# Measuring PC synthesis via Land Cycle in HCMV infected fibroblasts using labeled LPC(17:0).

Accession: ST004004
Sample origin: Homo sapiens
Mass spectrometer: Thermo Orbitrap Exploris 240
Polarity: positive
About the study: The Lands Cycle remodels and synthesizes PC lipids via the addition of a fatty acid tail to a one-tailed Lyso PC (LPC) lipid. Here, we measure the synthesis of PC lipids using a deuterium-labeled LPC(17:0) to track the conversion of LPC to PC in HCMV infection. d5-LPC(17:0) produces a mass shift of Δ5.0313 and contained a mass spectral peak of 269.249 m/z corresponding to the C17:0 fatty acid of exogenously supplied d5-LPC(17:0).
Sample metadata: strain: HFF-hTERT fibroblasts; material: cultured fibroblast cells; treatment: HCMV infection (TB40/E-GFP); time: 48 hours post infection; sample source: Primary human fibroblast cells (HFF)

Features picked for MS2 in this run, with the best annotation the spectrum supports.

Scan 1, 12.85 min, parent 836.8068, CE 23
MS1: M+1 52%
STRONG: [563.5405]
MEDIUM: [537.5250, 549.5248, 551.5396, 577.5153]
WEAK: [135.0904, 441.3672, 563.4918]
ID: Tentative composition C53H106NO5+.
Fragment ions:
563.5405: C37H71O3+
551.5396: C36H71O3+
549.5248: C36H69O3+
537.5250: C35H69O3+

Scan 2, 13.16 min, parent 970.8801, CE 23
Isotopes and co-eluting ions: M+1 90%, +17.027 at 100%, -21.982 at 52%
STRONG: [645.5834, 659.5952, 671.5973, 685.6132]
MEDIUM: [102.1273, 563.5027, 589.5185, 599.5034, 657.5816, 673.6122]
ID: Ion formula C62H116NO6+; adduct and structure open. (p = 1.00).
Fragment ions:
685.6132: C45H81O4+
673.6122: C44H81O4+
671.5973: C44H79O4+
659.5952: C43H79O4+
657.5816: C43H77O4+
599.5034: C39H67O4+
589.5185: C38H69O4+
563.5027: C36H67O4+

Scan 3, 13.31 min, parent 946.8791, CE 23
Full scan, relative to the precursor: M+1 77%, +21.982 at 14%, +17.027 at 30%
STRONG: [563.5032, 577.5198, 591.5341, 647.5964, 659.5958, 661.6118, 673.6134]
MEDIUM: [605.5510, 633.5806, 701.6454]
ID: triacylglycerol; TG 57:2; C60H112O6; [M+NH4]+. Sum composition; the individual chains are not resolved.
Fragment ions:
701.6454: C46H85O4+
673.6134: C44H81O4+
661.6118: C43H81O4+
659.5958: C43H79O4+
647.5964: C42H79O4+
633.5806: C41H77O4+
605.5510: C39H73O4+
591.5341: C38H71O4+
577.5198: C37H69O4+
563.5032: C36H67O4+

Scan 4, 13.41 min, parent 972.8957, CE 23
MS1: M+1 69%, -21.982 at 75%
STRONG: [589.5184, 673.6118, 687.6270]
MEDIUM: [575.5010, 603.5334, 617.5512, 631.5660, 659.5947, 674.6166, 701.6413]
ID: triacylglycerol; TG 59:3; C62H114O6; [M+NH4]+.
Fragment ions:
687.6270: C45H83O4+
673.6118: C44H81O4+
631.5660: C41H75O4+
617.5512: C40H73O4+
603.5334: C39H71O4+
589.5184: C38H69O4+

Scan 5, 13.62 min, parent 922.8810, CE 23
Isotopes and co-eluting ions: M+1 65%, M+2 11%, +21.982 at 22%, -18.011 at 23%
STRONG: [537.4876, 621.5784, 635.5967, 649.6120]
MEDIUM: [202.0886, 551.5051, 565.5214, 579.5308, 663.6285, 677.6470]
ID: Ion formula C58H116NO6+; adduct and structure open. Class: Glycerolipids. (p = 0.99).
Fragment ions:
663.6285: C43H83O4+
649.6120: C42H81O4+
635.5967: C41H79O4+
537.4876: C34H65O4+

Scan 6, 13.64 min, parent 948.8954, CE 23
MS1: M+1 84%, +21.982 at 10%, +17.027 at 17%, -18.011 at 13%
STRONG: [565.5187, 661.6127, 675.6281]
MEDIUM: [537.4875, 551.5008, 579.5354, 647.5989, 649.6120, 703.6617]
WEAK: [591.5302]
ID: Level 3: TG 57:1 | C60H114O6 | [M+NH4]+.
Fragment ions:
703.6617: C46H87O4+
675.6281: C44H83O4+
661.6127: C43H81O4+
649.6120: C42H81O4+
647.5989: C42H79O4+
579.5354: C37H71O4+
565.5187: C36H69O4+
537.4875: C34H65O4+

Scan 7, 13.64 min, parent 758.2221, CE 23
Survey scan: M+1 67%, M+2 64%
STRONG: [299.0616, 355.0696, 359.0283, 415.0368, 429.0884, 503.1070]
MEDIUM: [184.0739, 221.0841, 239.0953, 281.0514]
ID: No annotation.

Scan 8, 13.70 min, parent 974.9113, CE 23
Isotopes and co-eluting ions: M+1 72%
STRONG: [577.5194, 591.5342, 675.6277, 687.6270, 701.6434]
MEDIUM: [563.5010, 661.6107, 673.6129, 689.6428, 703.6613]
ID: Level 3: TG 59:2 | C62H116O6 | [M+NH4]+.
Fragment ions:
703.6613: C46H87O4+
701.6434: C46H85O4+
689.6428: C45H85O4+
687.6270: C45H83O4+
675.6277: C44H83O4+
673.6129: C44H81O4+
591.5342: C38H71O4+
577.5194: C37H69O4+

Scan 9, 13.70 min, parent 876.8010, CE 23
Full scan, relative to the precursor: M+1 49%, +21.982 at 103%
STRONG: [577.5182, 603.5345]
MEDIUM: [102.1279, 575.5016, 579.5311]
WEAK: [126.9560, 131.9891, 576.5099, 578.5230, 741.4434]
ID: Ion formula C55H106NO6+; adduct and structure open. Class: Glycerolipids. (p = 1.00).
Fragment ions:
603.5345: C39H71O4+
577.5182: C37H69O4+
575.5016: C37H67O4+

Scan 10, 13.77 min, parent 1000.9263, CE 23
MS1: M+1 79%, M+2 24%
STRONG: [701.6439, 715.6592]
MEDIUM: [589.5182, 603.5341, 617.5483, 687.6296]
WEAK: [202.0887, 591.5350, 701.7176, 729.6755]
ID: [M+NH4]+ of TG 61:3, C64H118O6 (rule-based lipid annotation).
Fragment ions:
729.6755: C48H89O4+
715.6592: C47H87O4+
701.7176: C48H93O2+
701.6439: C46H85O4+
687.6296: C45H83O4+
617.5483: C40H73O4+
603.5341: C39H71O4+
591.5350: C38H71O4+
589.5182: C38H69O4+

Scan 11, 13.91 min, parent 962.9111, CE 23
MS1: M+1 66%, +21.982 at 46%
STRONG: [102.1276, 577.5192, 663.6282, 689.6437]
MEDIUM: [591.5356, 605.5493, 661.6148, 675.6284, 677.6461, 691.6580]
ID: Ion formula C61H120NO6+; adduct and structure open. (p = 1.00).
Fragment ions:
691.6580: C45H87O4+
689.6437: C45H85O4+
675.6284: C44H83O4+
663.6282: C43H83O4+
605.5493: C39H73O4+
591.5356: C38H71O4+
577.5192: C37H69O4+

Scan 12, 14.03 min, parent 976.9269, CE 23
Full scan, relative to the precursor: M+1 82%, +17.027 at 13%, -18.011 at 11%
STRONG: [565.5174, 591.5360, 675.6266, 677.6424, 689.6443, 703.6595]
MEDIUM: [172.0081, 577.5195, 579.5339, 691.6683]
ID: Level 3: TG 59:1 | C62H118O6 | [M+NH4]+.
Fragment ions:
703.6595: C46H87O4+
689.6443: C45H85O4+
677.6424: C44H85O4+
675.6266: C44H83O4+
591.5360: C38H71O4+
579.5339: C37H71O4+
577.5195: C37H69O4+
565.5174: C36H69O4+

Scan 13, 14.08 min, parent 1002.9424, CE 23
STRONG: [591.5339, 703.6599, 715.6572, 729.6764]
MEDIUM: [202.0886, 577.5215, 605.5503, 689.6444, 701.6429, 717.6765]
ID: triacylglycerol; TG 61:2; C64H120O6; [M+NH4]+.
Fragment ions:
729.6764: C48H89O4+
717.6765: C47H89O4+
703.6599: C46H87O4+
701.6429: C46H85O4+
689.6444: C45H85O4+
605.5503: C39H73O4+
591.5339: C38H71O4+

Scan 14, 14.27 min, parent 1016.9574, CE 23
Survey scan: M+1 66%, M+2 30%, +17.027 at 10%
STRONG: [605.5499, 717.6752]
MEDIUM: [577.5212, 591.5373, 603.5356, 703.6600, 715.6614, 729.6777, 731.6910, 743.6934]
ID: Level 3: TG 62:2 | C65H122O6 | [M+NH4]+.
Fragment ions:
731.6910: C48H91O4+
717.6752: C47H89O4+
715.6614: C47H87O4+
703.6600: C46H87O4+
605.5499: C39H73O4+
603.5356: C39H71O4+

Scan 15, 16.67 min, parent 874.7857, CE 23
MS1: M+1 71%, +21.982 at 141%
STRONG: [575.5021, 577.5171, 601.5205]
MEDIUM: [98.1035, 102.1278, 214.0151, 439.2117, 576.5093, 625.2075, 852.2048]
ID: Ion formula C55H104NO6+; adduct and structure open. Class: Glycerolipids. (p = 1.00).
Fragment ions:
601.5205: C39H69O4+
575.5021: C37H67O4+

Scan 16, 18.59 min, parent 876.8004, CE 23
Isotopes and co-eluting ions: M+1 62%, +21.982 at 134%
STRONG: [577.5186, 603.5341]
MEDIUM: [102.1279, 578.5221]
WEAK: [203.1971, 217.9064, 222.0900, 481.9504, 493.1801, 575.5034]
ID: Ion formula C55H106NO6+; adduct and structure open. Class: Glycerolipids. (p = 1.00).
Fragment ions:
603.5341: C39H71O4+
577.5186: C37H69O4+
575.5034: C37H67O4+

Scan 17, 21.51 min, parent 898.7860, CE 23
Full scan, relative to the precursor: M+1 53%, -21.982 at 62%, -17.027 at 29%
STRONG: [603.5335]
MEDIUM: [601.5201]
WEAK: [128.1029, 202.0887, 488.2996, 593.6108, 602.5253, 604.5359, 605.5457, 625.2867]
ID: Likely formula C57H100O6 ([M+NH4]+, ion C57H104NO6+). Class: Glycerolipids. (p = 0.98).
Fragment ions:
603.5335: C39H71O4+
601.5201: C39H69O4+

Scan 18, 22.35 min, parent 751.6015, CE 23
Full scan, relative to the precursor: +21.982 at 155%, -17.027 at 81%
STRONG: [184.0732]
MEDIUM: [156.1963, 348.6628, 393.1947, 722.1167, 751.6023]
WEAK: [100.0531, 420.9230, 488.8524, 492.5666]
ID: Unknown.

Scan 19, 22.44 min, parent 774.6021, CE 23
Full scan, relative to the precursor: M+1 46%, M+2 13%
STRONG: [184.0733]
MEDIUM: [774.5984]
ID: PC 35:1, C43H84NO8P, [M+H]+; phosphatidylcholine by its class-specific fragments.
Fragment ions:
774.5984: C43H85NO8P+ precursor
184.0733: C5H15NO4P+

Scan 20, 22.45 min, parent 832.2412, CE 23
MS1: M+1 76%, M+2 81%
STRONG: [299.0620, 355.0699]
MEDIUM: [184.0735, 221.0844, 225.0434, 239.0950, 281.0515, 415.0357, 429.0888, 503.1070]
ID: No annotation.

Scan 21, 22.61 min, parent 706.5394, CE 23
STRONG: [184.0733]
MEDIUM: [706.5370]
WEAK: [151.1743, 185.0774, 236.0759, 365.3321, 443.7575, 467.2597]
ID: Lipid: PC 30:0 (C38H76NO8P, [M+H]+).
Fragment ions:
706.5370: C38H77NO8P+ precursor
184.0733: C5H15NO4P+

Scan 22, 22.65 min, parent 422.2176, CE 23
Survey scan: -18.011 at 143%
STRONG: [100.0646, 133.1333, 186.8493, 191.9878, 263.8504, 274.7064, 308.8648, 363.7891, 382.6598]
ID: Not annotated.

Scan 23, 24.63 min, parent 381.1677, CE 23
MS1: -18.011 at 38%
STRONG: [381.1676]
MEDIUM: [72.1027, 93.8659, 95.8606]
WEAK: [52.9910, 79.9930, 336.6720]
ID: Not annotated.

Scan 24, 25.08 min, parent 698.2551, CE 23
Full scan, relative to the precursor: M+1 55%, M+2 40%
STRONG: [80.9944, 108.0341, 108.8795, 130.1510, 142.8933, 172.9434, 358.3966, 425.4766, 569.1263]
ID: Unassigned.

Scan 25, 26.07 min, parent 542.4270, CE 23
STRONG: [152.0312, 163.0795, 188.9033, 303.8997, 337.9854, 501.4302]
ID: No confident match or formula.

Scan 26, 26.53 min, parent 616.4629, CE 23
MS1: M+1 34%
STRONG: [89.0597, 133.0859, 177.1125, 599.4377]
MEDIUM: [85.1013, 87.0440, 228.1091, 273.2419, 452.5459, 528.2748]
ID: Ion formula C30H66NO11+; adduct and structure open. (p = 0.98).
Fragment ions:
599.4377: C30H63O11+ (NH3 lost)
273.2419: C16H33O3+
177.1125: C8H17O4+
133.0859: C6H13O3+
89.0597: C4H9O2+
87.0440: C4H7O2+
85.1013: C6H13+

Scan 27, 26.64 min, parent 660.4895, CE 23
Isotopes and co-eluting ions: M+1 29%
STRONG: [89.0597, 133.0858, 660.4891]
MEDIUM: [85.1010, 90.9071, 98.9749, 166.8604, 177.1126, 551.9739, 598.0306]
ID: Likely formula C32H66O12 ([M+NH4]+, ion C32H70NO12+). Class: Organooxygen compounds. (p = 0.90).
Possible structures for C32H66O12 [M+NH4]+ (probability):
CCCCCCCCCCOCCOCCOCCOCCOCCOCCOCCOCCOCCOCCOCCO, p=0.47
something else, p=0.53
Fragment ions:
660.4891: C32H70NO12+ precursor
177.1126: C8H17O4+
133.0858: C6H13O3+
89.0597: C4H9O2+
85.1010: C6H13+

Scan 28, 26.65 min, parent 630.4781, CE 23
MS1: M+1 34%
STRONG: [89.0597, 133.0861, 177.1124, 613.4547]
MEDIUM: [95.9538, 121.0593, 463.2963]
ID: Likely formula C31H64O11 ([M+NH4]+, ion C31H68NO11+). (p = 0.93).
Possible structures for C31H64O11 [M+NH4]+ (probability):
CCCCCCCCCCCOCCOCCOCCOCCOCCOCCOCCOCCOCCOCCO, p=0.51
something else, p=0.49
Fragment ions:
177.1124: C8H17O4+
133.0861: C6H13O3+
89.0597: C4H9O2+

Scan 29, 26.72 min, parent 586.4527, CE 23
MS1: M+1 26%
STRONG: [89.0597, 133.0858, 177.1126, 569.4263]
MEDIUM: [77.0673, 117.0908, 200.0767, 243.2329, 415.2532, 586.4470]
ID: Ion formula C29H64NO10+; adduct and structure open. Class: Organooxygen compounds. (p = 1.00).
Fragment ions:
586.4470: C29H64NO10+ precursor
569.4263: C29H61O10+ (NH3 lost)
415.2532: C18H39O10+
200.0767: C5H14NO7+
177.1126: C8H17O4+
133.0858: C6H13O3+
117.0908: C6H13O2+
89.0597: C4H9O2+

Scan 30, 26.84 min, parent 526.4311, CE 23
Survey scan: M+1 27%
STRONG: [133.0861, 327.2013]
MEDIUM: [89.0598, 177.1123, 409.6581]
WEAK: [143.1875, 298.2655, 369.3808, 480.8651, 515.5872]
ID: Likely formula C27H56O8 ([M+NH4]+, ion C27H60NO8+). Class: Organooxygen compounds. (p = 0.93).
Possible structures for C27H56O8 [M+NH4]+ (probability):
CCCCCCCCCCCC(C)OCCOCCOCCOCCOCCOCCOCCO (in silico), p=0.07
CCCCCCCCCCCCCOCCOCCOCCOCCOCCOCCOCCO, p=0.07
something else, p=0.86
Fragment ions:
327.2013: C14H31O8+

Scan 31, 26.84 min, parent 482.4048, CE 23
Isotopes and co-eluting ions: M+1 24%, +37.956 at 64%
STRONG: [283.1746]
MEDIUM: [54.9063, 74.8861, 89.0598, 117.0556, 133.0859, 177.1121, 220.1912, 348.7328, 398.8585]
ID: Likely formula C25H52O7 ([M+NH4]+, ion C25H56NO7+). Class: Organooxygen compounds. (p = 0.93).
Possible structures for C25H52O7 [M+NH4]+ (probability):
CCCCCCCCCCCCCOCCOCCOCCOCCOCCOCCO, p=0.50
something else, p=0.50
Fragment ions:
283.1746: C12H27O7+
220.1912: C11H26NO3+

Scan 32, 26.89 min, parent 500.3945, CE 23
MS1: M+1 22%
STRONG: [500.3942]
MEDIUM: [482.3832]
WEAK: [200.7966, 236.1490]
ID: Ion formula C28H54NO6+; adduct and structure open. (p = 0.91).
Fragment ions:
500.3942: C28H54NO6+ precursor
482.3832: C28H52NO5+ (H2O lost)
236.1490: C10H22NO5+

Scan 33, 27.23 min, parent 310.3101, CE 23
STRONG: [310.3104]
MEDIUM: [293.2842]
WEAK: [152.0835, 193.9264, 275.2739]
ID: Ion formula C20H40NO+; adduct and structure open. (p = 0.98).
Fragment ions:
310.3104: C20H40NO+ precursor
293.2842: C20H37O+ (NH3 lost)
275.2739: C20H35+ (H2O + NH3 lost)
